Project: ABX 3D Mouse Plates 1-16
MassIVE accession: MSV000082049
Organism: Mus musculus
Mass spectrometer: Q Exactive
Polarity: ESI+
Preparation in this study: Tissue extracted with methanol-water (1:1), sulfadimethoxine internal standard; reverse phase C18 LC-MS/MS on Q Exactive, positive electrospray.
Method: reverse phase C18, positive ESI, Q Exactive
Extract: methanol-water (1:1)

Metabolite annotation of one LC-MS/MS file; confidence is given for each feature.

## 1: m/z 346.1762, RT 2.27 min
{346.1766, 34} precursor, {328.1659, 19} C18H22N3O3+ (loss of H2O), {241.1342, 9} C15H17N2O+, {201.1233, 51} C9H17N2O3+, {197.1282, 6} C10H17N2O2+, {187.1081, 11} C8H15N2O3+, {175.1190, 12}, {169.0976, 6} C8H13N2O2+, {159.1134, 7} C7H15N2O2+, {155.1179, 36} C8H15N2O+, {147.1131, 12} C6H15N2O2+, {143.1185, 7} C7H15N2O+, {142.0863, 7} C7H12NO2+, {136.0760, 26} C8H10NO+, {130.0863, 20} C6H12NO2+, {129.1021, 23} C6H13N2O+, {128.0705, 20} C6H10NO2+, {120.0809, 27} C8H10N+, {116.0709, 10} C5H10NO2+, {110.0714, 25} C5H8N3+, {87.1002, 5}, {86.0966, 97} C5H12N+, {84.0810, 46} C5H10N+, {84.0446, 10} C4H6NO+, {74.0604, 9} C3H8NO+, {72.0812, 100} C4H10N+, {70.0655, 62} C4H8N+, {60.0449, 6} C2H6NO+
Call: The ion is C18H24N3O4+. Another ion of the same compound would help confirm this.

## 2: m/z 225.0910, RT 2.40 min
{225.0914, 100} precursor, {210.0679, 6} C14H10O2+•, {207.0807, 7} C15H11O+ (loss of H2O), {197.0961, 7} C14H13O+ (loss of CO), {197.0600, 4} C13H9O2+ (loss of C2H4), {183.0799, 1} C13H11O+ (loss of C2H2O), {183.0652, 1}, {182.0729, 13} C13H10O+•, {181.0648, 3} C13H9O+ (loss of C2H4O), {179.0859, 12} C14H11+ (loss of CH2O2), {178.0778, 4} C14H10+•, {169.1014, 3} C13H13+ (loss of C2O2), {169.0657, 1} C12H9O+ (loss of C3H4O), {165.0698, 1} C13H9+ (loss of C2H4O2), {154.0780, 4} C12H10+•, {153.0699, 1} C12H9+ (loss of C3H4O2), {147.0444, 2} C9H7O2+ (loss of C6H6), {145.0648, 1}, {141.0696, 4} C11H9+ (loss of C4H4O2), {131.0494, 23} C9H7O+ (loss of C6H6O), {123.0442, 1} C7H7O2+, {121.0648, 1} C8H9O+, {107.0493, 3} C7H7O+, {105.0336, 1} C7H5O+, {104.0622, 6} C8H8+•, {103.0544, 8} C8H7+, {95.0495, 2} C6H7O+, {91.0545, 3} C7H7+
Call: The ion is C15H13O2+.

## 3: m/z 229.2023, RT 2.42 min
{229.2027, 100} precursor, {222.0451, 2}, {212.1760, 17} C11H22N3O+ (loss of NH3), {201.1238, 2}, {172.1442, 4} C8H18N3O+ (loss of C3H7N), {156.1217, 2}, {155.1181, 78} C8H15N2O+ (loss of C3H10N2), {129.1385, 3} C7H17N2+, {113.0711, 18} C5H9N2O+, {112.1122, 7} C7H14N+, {86.0967, 7} C5H12N+, {84.0809, 2}, {72.0812, 2}, {70.0654, 3}
Call: Ion C11H25N4O+, likely [M+H]+ of C11H24N4O; structure open.
Chance of each structure for C11H24N4O [M+H]+: NCCCNCCCCN1CCCNC1=O (in silico), p=15%; N-(3-aminopropyl)-N'-(3-isocyanatopropyl)butane-1,4-diamine, NCCCNCCCCNCCCN=C=O, p=3%; not listed, p=82%
